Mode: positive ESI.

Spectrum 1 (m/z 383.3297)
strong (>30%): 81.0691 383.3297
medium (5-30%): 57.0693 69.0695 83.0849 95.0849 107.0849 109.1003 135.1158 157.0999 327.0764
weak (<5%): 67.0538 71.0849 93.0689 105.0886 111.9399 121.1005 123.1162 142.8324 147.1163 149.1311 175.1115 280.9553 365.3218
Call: The ion is C27H43O+. Likely class: Steroids and steroid derivatives. Estimated probability 1.00. tR 169 s.
Peaks: 57.0693 C4H9+; 67.0538 C5H7+; 69.0695 C5H9+; 71.0849 C5H11+; 81.0691 C6H9+; 83.0849 C6H11+; 93.0689 C7H9+; 95.0849 C7H11+; 107.0849 C8H11+; 109.1003 C8H13+; 121.1005 C9H13+; 123.1162 C9H15+; 135.1158 C10H15+; 147.1163 C11H15+; 149.1311 C11H17+; 157.0999 C12H13+; 383.3297 precursor

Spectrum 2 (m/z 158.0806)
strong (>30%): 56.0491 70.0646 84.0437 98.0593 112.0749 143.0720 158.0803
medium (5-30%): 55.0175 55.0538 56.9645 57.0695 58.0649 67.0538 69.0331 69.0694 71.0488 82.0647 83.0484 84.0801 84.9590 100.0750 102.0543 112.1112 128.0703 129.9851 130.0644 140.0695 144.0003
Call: The ion is C7H12NO3+. Estimated probability 0.95. tR 265 s.
Peaks: 55.0175 C3H3O+ loss of C4H9NO2; 55.0538 C4H7+ loss of C3H5NO3; 56.0491 C3H6N+ loss of C4H6O3; 57.0695 C4H9+ loss of C3H3NO3; 58.0649 C3H8N+ loss of C4H4O3; 67.0538 C5H7+ loss of C2H5NO3; 69.0331 C4H5O+ loss of C3H7NO2; 69.0694 C5H9+ loss of C2H3NO3; 70.0646 C4H8N+ loss of C3H4O3; 71.0488 C4H7O+ loss of C3H5NO2; 82.0647 C5H8N+ loss of C2H4O3; 83.0484 C5H7O+ loss of C2H5NO2; 84.0437 C4H6NO+ loss of C3H6O2; 84.0801 C5H10N+ loss of C2H2O3; 98.0593 C5H8NO+ loss of C2H4O2; 100.0750 C5H10NO+ loss of C2H2O2; 102.0543 C4H8NO2+ loss of C3H4O; 112.0749 C6H10NO+ loss of CH2O2; 128.0703 C6H10NO2+ loss of CH2O; 140.0695 C7H10NO2+ loss of H2O; 158.0803 precursor

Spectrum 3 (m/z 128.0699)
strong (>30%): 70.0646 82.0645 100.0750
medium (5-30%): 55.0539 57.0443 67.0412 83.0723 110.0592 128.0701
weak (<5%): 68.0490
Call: The ion is C6H10NO2+. Estimated probability 0.99. tR 297 s.
Peaks: 55.0539 C4H7+ loss of C2H3NO2; 68.0490 C4H6N+ loss of C2H4O2; 70.0646 C4H8N+ loss of C2H2O2; 82.0645 C5H8N+ loss of CH2O2; 100.0750 C5H10NO+ loss of CO; 110.0592 C6H8NO+ loss of H2O; 128.0701 precursor

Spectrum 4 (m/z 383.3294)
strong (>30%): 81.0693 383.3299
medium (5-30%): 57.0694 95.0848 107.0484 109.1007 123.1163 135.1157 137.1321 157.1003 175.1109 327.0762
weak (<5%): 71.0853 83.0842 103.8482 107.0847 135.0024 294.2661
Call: The ion is C27H43O+. Likely class: Steroids and steroid derivatives. Estimated probability 1.00. tR 239 s.
Peaks: 57.0694 C4H9+; 71.0853 C5H11+; 81.0693 C6H9+; 83.0842 C6H11+; 95.0848 C7H11+; 107.0484 C7H7O+; 107.0847 C8H11+; 109.1007 C8H13+; 123.1163 C9H15+; 135.1157 C10H15+; 137.1321 C10H17+; 157.1003 C12H13+; 175.1109 C12H15O+; 383.3299 precursor

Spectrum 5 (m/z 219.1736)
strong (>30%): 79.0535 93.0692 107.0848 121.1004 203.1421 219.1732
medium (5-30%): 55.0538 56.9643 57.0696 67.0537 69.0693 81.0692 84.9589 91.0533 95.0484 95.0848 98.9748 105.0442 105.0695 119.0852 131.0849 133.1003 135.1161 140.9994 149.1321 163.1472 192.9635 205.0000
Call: The ion is C15H23O+. Estimated probability 1.00. tR 112 s.
Peaks: 55.0538 C4H7+ loss of C11H16O; 57.0696 C4H9+ loss of C11H14O; 67.0537 C5H7+ loss of C10H16O; 69.0693 C5H9+ loss of C10H14O; 79.0535 C6H7+ loss of C9H16O; 81.0692 C6H9+ loss of C9H14O; 91.0533 C7H7+ loss of C8H16O; 93.0692 C7H9+ loss of C8H14O; 95.0484 C6H7O+ loss of C9H16; 95.0848 C7H11+ loss of C8H12O; 105.0695 C8H9+ loss of C7H14O; 107.0848 C8H11+ loss of C7H12O; 119.0852 C9H11+ loss of C6H12O; 121.1004 C9H13+ loss of C6H10O; 131.0849 C10H11+ loss of C5H12O; 133.1003 C10H13+ loss of C5H10O; 135.1161 C10H15+ loss of C5H8O; 149.1321 C11H17+ loss of C4H6O; 163.1472 C12H19+ loss of C3H4O; 203.1421 C14H19O+ loss of CH4; 219.1732 precursor
Candidates for C15H22O [M+H]+, with the chance of each: beta-Sinensal, C=CC(=C)CCC=C(C)CCC=C(C)C=O: 0.14; something else: 0.86

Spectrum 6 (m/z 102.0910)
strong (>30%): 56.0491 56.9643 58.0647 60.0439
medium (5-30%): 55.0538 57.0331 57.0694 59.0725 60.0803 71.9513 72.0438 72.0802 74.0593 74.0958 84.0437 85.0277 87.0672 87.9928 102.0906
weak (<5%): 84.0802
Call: The ion is C5H12NO+. Possibly formed in the source. Estimated probability 1.00. tR 231 s.
Peaks: 55.0538 C4H7+ loss of CH5NO; 56.0491 C3H6N+ loss of C2H6O; 57.0331 C3H5O+ loss of C2H7N; 57.0694 C4H9+ loss of CH3NO; 58.0647 C3H8N+ loss of C2H4O; 60.0439 C2H6NO+ loss of C3H6; 60.0803 C3H10N+ loss of C2H2O; 72.0438 C3H6NO+ loss of C2H6; 72.0802 C4H10N+ loss of CH2O; 74.0593 C3H8NO+ loss of C2H4; 74.0958 C4H12N+ loss of CO; 84.0802 C5H10N+ loss of H2O; 102.0906 precursor

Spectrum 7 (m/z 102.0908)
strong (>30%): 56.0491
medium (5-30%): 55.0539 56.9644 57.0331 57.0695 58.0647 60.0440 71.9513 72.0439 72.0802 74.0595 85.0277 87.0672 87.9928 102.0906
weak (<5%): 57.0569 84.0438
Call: The ion is C5H12NO+. Possibly formed in the source. Estimated probability 1.00. tR 324 s.
Peaks: 55.0539 C4H7+ loss of CH5NO; 56.0491 C3H6N+ loss of C2H6O; 57.0331 C3H5O+ loss of C2H7N; 57.0695 C4H9+ loss of CH3NO; 58.0647 C3H8N+ loss of C2H4O; 60.0440 C2H6NO+ loss of C3H6; 72.0439 C3H6NO+ loss of C2H6; 72.0802 C4H10N+ loss of CH2O; 74.0595 C3H8NO+ loss of C2H4; 102.0906 precursor

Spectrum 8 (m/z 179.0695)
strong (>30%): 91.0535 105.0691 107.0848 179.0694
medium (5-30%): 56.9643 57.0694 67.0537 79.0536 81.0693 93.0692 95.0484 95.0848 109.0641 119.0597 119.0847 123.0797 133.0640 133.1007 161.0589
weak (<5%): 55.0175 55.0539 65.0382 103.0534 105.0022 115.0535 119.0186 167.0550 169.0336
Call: The ion is C10H11O3+. Estimated probability 1.00. tR 533 s.
Peaks: 55.0175 C3H3O+ loss of C7H8O2; 55.0539 C4H7+ loss of C6H4O3; 65.0382 C5H5+ loss of C5H6O3; 67.0537 C5H7+ loss of C5H4O3; 79.0536 C6H7+ loss of C4H4O3; 81.0693 C6H9+ loss of C4H2O3; 91.0535 C7H7+ loss of C3H4O3; 93.0692 C7H9+ loss of C3H2O3; 95.0484 C6H7O+ loss of C4H4O2; 95.0848 C7H11+ loss of C3O3; 103.0534 C8H7+ loss of C2H4O3; 105.0691 C8H9+ loss of C2H2O3; 107.0848 C8H11+ loss of C2O3; 109.0641 C7H9O+ loss of C3H2O2; 115.0535 C9H7+ loss of CH2O2 + H2O; 123.0797 C8H11O+ loss of C2O2; 133.0640 C9H9O+ loss of CH2O2; 161.0589 C10H9O2+ loss of H2O; 179.0694 precursor

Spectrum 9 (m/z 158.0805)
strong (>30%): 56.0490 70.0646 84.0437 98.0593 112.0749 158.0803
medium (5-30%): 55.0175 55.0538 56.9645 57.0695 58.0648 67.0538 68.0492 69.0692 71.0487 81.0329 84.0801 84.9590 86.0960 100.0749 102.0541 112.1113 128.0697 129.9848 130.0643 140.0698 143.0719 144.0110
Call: C7H12NO3+; most likely C7H11NO3 as [M+H]+. No structure assigned. Estimated probability 0.84. tR 300 s.
Peaks: 55.0175 C3H3O+ loss of C4H9NO2; 55.0538 C4H7+ loss of C3H5NO3; 56.0490 C3H6N+ loss of C4H6O3; 57.0695 C4H9+ loss of C3H3NO3; 58.0648 C3H8N+ loss of C4H4O3; 67.0538 C5H7+ loss of C2H5NO3; 68.0492 C4H6N+ loss of C3H6O3; 69.0692 C5H9+ loss of C2H3NO3; 70.0646 C4H8N+ loss of C3H4O3; 71.0487 C4H7O+ loss of C3H5NO2; 81.0329 C5H5O+ loss of C2H7NO2; 84.0437 C4H6NO+ loss of C3H6O2; 84.0801 C5H10N+ loss of C2H2O3; 86.0960 C5H12N+ loss of C2O3; 98.0593 C5H8NO+ loss of C2H4O2; 100.0749 C5H10NO+ loss of C2H2O2; 102.0541 C4H8NO2+ loss of C3H4O; 112.0749 C6H10NO+ loss of CH2O2; 128.0697 C6H10NO2+ loss of CH2O; 140.0698 C7H10NO2+ loss of H2O; 158.0803 precursor

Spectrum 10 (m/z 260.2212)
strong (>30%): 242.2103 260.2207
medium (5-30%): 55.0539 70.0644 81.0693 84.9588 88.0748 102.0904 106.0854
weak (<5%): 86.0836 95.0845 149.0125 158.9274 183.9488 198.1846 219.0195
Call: The ion is C14H30NO3+. Estimated probability 1.00. tR 519 s.
Peaks: 55.0539 C4H7+; 81.0693 C6H9+ loss of C8H21NO3; 95.0845 C7H11+ loss of C7H19NO3; 198.1846 C12H24NO+ loss of C2H6O2; 242.2103 C14H28NO2+ loss of H2O; 260.2207 precursor

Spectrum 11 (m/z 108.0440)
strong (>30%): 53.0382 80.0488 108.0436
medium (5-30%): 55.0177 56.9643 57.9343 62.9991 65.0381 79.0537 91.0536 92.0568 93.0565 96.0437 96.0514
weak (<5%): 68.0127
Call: The ion is C6H6NO+. Estimated probability 0.99. tR 225 s.
Peaks: 53.0382 C4H5+ loss of C2HNO; 55.0177 C3H3O+ loss of C3H3N; 65.0381 C5H5+ loss of HNCO; 68.0127 C3H2NO+ loss of C3H4; 80.0488 C5H6N+ loss of CO; 108.0436 precursor

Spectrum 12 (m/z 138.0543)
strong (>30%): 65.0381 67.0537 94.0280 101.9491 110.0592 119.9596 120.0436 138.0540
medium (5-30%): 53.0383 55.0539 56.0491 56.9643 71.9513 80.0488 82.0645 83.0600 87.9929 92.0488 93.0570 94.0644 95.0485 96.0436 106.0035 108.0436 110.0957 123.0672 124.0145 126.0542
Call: The ion is C7H8NO2+. Estimated probability 1.00. tR 160 s.
Peaks: 53.0383 C4H5+ loss of C3H3NO2; 55.0539 C4H7+ loss of C3HNO2; 56.0491 C3H6N+ loss of C4H2O2; 65.0381 C5H5+ loss of C2H3NO2; 67.0537 C5H7+ loss of C2HNO2; 80.0488 C5H6N+ loss of C2H2O2; 82.0645 C5H8N+ loss of C2O2; 92.0488 C6H6N+ loss of CH2O2; 93.0570 C6H7N+•; 94.0280 C5H4NO+ loss of C2H4O; 94.0644 C6H8N+ loss of CO2; 95.0485 C6H7O+ loss of HNCO; 96.0436 C5H6NO+ loss of C2H2O; 108.0436 C6H6NO+ loss of CH2O; 110.0592 C6H8NO+ loss of CO; 120.0436 C7H6NO+ loss of H2O; 138.0540 precursor

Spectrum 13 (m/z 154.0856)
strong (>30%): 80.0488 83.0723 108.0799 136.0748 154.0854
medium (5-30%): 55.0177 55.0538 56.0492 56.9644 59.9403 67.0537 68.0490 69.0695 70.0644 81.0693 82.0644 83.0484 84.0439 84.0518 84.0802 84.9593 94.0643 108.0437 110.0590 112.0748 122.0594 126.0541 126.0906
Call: The ion is C8H12NO2+. Estimated probability 0.99. tR 308 s.
Peaks: 55.0177 C3H3O+ loss of C5H9NO; 55.0538 C4H7+ loss of C4H5NO2; 56.0492 C3H6N+ loss of C5H6O2; 67.0537 C5H7+ loss of C3H5NO2; 68.0490 C4H6N+ loss of C4H6O2; 69.0695 C5H9+ loss of C3H3NO2; 70.0644 C4H8N+ loss of C4H4O2; 80.0488 C5H6N+ loss of C3H6O2; 81.0693 C6H9+ loss of C2H3NO2; 82.0644 C5H8N+ loss of C3H4O2; 83.0484 C5H7O+ loss of C3H5NO; 84.0439 C4H6NO+ loss of C4H6O; 84.0802 C5H10N+ loss of C3H2O2; 94.0643 C6H8N+ loss of C2H4O2; 108.0437 C6H6NO+ loss of C2H6O; 108.0799 C7H10N+ loss of CH2O2; 110.0590 C6H8NO+ loss of C2H4O; 112.0748 C6H10NO+ loss of C2H2O; 122.0594 C7H8NO+ loss of CH4O; 126.0541 C6H8NO2+ loss of C2H4; 126.0906 C7H12NO+ loss of CO; 136.0748 C8H10NO+ loss of H2O; 154.0854 precursor

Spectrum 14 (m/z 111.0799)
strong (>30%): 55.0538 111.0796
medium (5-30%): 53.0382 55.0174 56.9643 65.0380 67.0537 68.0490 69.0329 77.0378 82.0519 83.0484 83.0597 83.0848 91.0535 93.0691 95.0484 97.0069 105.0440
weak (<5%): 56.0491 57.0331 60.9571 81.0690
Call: The ion is C7H11O+. Estimated probability 0.93. tR 527 s.
Peaks: 53.0382 C4H5+ loss of C3H6O; 55.0174 C3H3O+ loss of C4H8; 55.0538 C4H7+ loss of C3H4O; 57.0331 C3H5O+ loss of C4H6; 65.0380 C5H5+ loss of C2H6O; 67.0537 C5H7+ loss of C2H4O; 69.0329 C4H5O+ loss of C3H6; 77.0378 C6H5+ loss of CH6O; 81.0690 C6H9+ loss of CH2O; 83.0484 C5H7O+ loss of C2H4; 83.0848 C6H11+ loss of CO; 93.0691 C7H9+ loss of H2O; 95.0484 C6H7O+ loss of CH4; 111.0796 precursor

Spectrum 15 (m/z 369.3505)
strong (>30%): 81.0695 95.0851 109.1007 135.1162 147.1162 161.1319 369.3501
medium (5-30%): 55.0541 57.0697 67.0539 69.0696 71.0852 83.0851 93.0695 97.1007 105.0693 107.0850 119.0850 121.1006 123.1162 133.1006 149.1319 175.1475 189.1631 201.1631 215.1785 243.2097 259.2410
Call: The ion is C27H45+. Likely class: Steroids and steroid derivatives. Estimated probability 1.00. tR 101 s.
Peaks: 55.0541 C4H7+; 57.0697 C4H9+; 67.0539 C5H7+; 69.0696 C5H9+; 71.0852 C5H11+; 81.0695 C6H9+; 83.0851 C6H11+; 93.0695 C7H9+; 95.0851 C7H11+; 97.1007 C7H13+; 105.0693 C8H9+; 107.0850 C8H11+; 109.1007 C8H13+; 119.0850 C9H11+; 121.1006 C9H13+; 123.1162 C9H15+; 133.1006 C10H13+; 135.1162 C10H15+; 147.1162 C11H15+; 149.1319 C11H17+; 161.1319 C12H17+; 175.1475 C13H19+ loss of C14H26; 189.1631 C14H21+ loss of C13H24; 201.1631 C15H21+ loss of C12H24; 215.1785 C16H23+ loss of C11H22; 243.2097 C18H27+ loss of C9H18; 259.2410 C19H31+ loss of C8H14; 369.3501 precursor

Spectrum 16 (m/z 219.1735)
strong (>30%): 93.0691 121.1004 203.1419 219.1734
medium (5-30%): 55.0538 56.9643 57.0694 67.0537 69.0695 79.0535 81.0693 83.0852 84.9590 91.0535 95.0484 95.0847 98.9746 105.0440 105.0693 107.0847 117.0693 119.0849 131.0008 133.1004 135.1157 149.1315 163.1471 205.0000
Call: The ion is C15H23O+. Estimated probability 1.00. tR 148 s.
Peaks: 55.0538 C4H7+ loss of C11H16O; 57.0694 C4H9+ loss of C11H14O; 67.0537 C5H7+ loss of C10H16O; 69.0695 C5H9+ loss of C10H14O; 79.0535 C6H7+ loss of C9H16O; 81.0693 C6H9+ loss of C9H14O; 83.0852 C6H11+ loss of C9H12O; 91.0535 C7H7+ loss of C8H16O; 93.0691 C7H9+ loss of C8H14O; 95.0484 C6H7O+ loss of C9H16; 95.0847 C7H11+ loss of C8H12O; 105.0693 C8H9+ loss of C7H14O; 107.0847 C8H11+ loss of C7H12O; 117.0693 C9H9+ loss of C6H14O; 119.0849 C9H11+ loss of C6H12O; 121.1004 C9H13+ loss of C6H10O; 133.1004 C10H13+ loss of C5H10O; 135.1157 C10H15+ loss of C5H8O; 149.1315 C11H17+ loss of C4H6O; 163.1471 C12H19+ loss of C3H4O; 203.1419 C14H19O+ loss of CH4; 219.1734 precursor
Candidates for C15H24O2 [M+H-H2O]+, with the chance of each: 3,5-Di-tert-butyl-4-hydroxybenzyl alcohol, CC(C)(C)c1cc(CO)cc(C(C)(C)C)c1O: 0.28; something else: 0.72

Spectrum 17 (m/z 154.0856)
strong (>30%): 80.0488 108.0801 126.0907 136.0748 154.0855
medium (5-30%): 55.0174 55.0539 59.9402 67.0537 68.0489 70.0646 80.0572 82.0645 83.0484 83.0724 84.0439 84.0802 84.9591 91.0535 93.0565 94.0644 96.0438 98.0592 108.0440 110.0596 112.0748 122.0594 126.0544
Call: The ion is C8H12NO2+. Estimated probability 0.99. tR 240 s.
Peaks: 55.0174 C3H3O+ loss of C5H9NO; 55.0539 C4H7+ loss of C4H5NO2; 67.0537 C5H7+ loss of C3H5NO2; 68.0489 C4H6N+ loss of C4H6O2; 70.0646 C4H8N+ loss of C4H4O2; 80.0488 C5H6N+ loss of C3H6O2; 82.0645 C5H8N+ loss of C3H4O2; 83.0484 C5H7O+ loss of C3H5NO; 84.0439 C4H6NO+ loss of C4H6O; 84.0802 C5H10N+ loss of C3H2O2; 91.0535 C7H7+ loss of CH5NO2; 93.0565 C6H7N+•; 94.0644 C6H8N+ loss of C2H4O2; 96.0438 C5H6NO+ loss of C3H6O; 98.0592 C5H8NO+ loss of C3H4O; 108.0440 C6H6NO+ loss of C2H6O; 108.0801 C7H10N+ loss of CH2O2; 110.0596 C6H8NO+ loss of C2H4O; 112.0748 C6H10NO+ loss of C2H2O; 122.0594 C7H8NO+ loss of CH4O; 126.0544 C6H8NO2+ loss of C2H4; 126.0907 C7H12NO+ loss of CO; 136.0748 C8H10NO+ loss of H2O; 154.0855 precursor

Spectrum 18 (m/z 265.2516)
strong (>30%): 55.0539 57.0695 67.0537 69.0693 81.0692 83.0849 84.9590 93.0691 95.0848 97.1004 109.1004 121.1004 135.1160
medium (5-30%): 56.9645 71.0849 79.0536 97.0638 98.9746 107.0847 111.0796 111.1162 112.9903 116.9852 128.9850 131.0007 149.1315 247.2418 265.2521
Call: The ion is C18H33O+. Likely class: Fatty Acyls. Estimated probability 1.00. tR 254 s.
Peaks: 55.0539 C4H7+; 57.0695 C4H9+; 67.0537 C5H7+ loss of C13H26O; 69.0693 C5H9+ loss of C13H24O; 71.0849 C5H11+ loss of C13H22O; 79.0536 C6H7+ loss of C12H26O; 81.0692 C6H9+ loss of C12H24O; 83.0849 C6H11+ loss of C12H22O; 93.0691 C7H9+ loss of C11H24O; 95.0848 C7H11+ loss of C11H22O; 97.0638 C6H9O+ loss of C12H24; 97.1004 C7H13+ loss of C11H20O; 107.0847 C8H11+ loss of C10H22O; 109.1004 C8H13+ loss of C10H20O; 111.0796 C7H11O+ loss of C11H22; 111.1162 C8H15+ loss of C10H18O; 121.1004 C9H13+ loss of C9H20O; 135.1160 C10H15+ loss of C8H18O; 149.1315 C11H17+ loss of C7H16O; 265.2521 precursor

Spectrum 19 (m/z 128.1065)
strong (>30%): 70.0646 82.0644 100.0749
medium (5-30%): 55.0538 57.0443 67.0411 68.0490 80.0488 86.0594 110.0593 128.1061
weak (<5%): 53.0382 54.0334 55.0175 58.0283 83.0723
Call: The ion is C7H14NO+. Estimated probability 0.92. tR 225 s.
Peaks: 53.0382 C4H5+ loss of C3H9NO; 54.0334 C3H4N+ loss of C4H10O; 55.0175 C3H3O+ loss of C4H11N; 55.0538 C4H7+ loss of C3H7NO; 58.0283 C2H4NO+ loss of C5H10; 68.0490 C4H6N+ loss of C3H8O; 70.0646 C4H8N+ loss of C3H6O; 80.0488 C5H6N+ loss of C2H8O; 82.0644 C5H8N+ loss of C2H6O; 86.0594 C4H8NO+ loss of C3H6; 100.0749 C5H10NO+ loss of C2H4; 128.1061 precursor

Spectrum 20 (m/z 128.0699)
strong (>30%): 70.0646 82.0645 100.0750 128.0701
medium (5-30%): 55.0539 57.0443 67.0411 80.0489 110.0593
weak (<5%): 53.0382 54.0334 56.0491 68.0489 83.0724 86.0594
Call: The ion is C6H10NO2+. Estimated probability 0.99. tR 252 s.
Peaks: 53.0382 C4H5+ loss of C2H5NO2; 54.0334 C3H4N+ loss of C3H6O2; 55.0539 C4H7+ loss of C2H3NO2; 56.0491 C3H6N+ loss of C3H4O2; 68.0489 C4H6N+ loss of C2H4O2; 70.0646 C4H8N+ loss of C2H2O2; 80.0489 C5H6N+ loss of CH4O2; 82.0645 C5H8N+ loss of CH2O2; 86.0594 C4H8NO+ loss of C2H2O; 100.0750 C5H10NO+ loss of CO; 110.0593 C6H8NO+ loss of H2O; 128.0701 precursor

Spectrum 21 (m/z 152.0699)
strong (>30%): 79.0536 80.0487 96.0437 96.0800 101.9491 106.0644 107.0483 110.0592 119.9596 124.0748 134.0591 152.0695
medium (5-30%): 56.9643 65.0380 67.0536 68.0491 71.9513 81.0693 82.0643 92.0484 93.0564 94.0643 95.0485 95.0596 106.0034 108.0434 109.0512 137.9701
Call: The ion is C8H10NO2+. Estimated probability 1.00. tR 216 s.
Peaks: 65.0380 C5H5+ loss of C3H5NO2; 67.0536 C5H7+ loss of C3H3NO2; 68.0491 C4H6N+ loss of C4H4O2; 79.0536 C6H7+ loss of C2H3NO2; 80.0487 C5H6N+ loss of C3H4O2; 81.0693 C6H9+ loss of C2HNO2; 82.0643 C5H8N+ loss of C3H2O2; 92.0484 C6H6N+ loss of C2H4O2; 93.0564 C6H7N+•; 94.0643 C6H8N+ loss of C2H2O2; 95.0485 C6H7O+ loss of C2H3NO; 96.0437 C5H6NO+ loss of C3H4O; 96.0800 C6H10N+ loss of C2O2; 106.0644 C7H8N+ loss of CH2O2; 107.0483 C7H7O+ loss of CH3NO; 108.0434 C6H6NO+ loss of C2H4O; 109.0512 C6H7NO+•; 110.0592 C6H8NO+ loss of C2H2O; 124.0748 C7H10NO+ loss of CO; 134.0591 C8H8NO+ loss of H2O; 152.0695 precursor
Candidates for C8H11NO3 [M+H-H2O]+, with the chance of each: 1-(2-hydroxyethyl)-5-(hydroxymethyl)pyrrole-2-carbaldehyde, O=Cc1ccc(CO)n1CCO: 0.15; something else: 0.85

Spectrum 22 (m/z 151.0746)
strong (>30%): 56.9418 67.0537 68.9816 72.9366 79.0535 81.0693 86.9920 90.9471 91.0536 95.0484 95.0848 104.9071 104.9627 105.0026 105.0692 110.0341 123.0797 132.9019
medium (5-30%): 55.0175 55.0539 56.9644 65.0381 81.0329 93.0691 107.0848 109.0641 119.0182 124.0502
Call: The ion is C9H11O2+. Another ion of the same compound would help confirm this. Estimated probability 0.96. tR 135 s.
Peaks: 55.0175 C3H3O+ loss of C6H8O; 55.0539 C4H7+ loss of C5H4O2; 65.0381 C5H5+ loss of C4H6O2; 67.0537 C5H7+ loss of C4H4O2; 79.0535 C6H7+ loss of C3H4O2; 81.0329 C5H5O+ loss of C4H6O; 81.0693 C6H9+ loss of C3H2O2; 91.0536 C7H7+ loss of C2H4O2; 93.0691 C7H9+ loss of C2H2O2; 95.0484 C6H7O+ loss of C3H4O; 95.0848 C7H11+ loss of C2O2; 105.0692 C8H9+ loss of CH2O2; 107.0848 C8H11+ loss of CO2; 109.0641 C7H9O+ loss of C2H2O; 123.0797 C8H11O+ loss of CO; 124.0502 C7H8O2+•

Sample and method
Acquired on: Orbitrap Fusion Lumos
Study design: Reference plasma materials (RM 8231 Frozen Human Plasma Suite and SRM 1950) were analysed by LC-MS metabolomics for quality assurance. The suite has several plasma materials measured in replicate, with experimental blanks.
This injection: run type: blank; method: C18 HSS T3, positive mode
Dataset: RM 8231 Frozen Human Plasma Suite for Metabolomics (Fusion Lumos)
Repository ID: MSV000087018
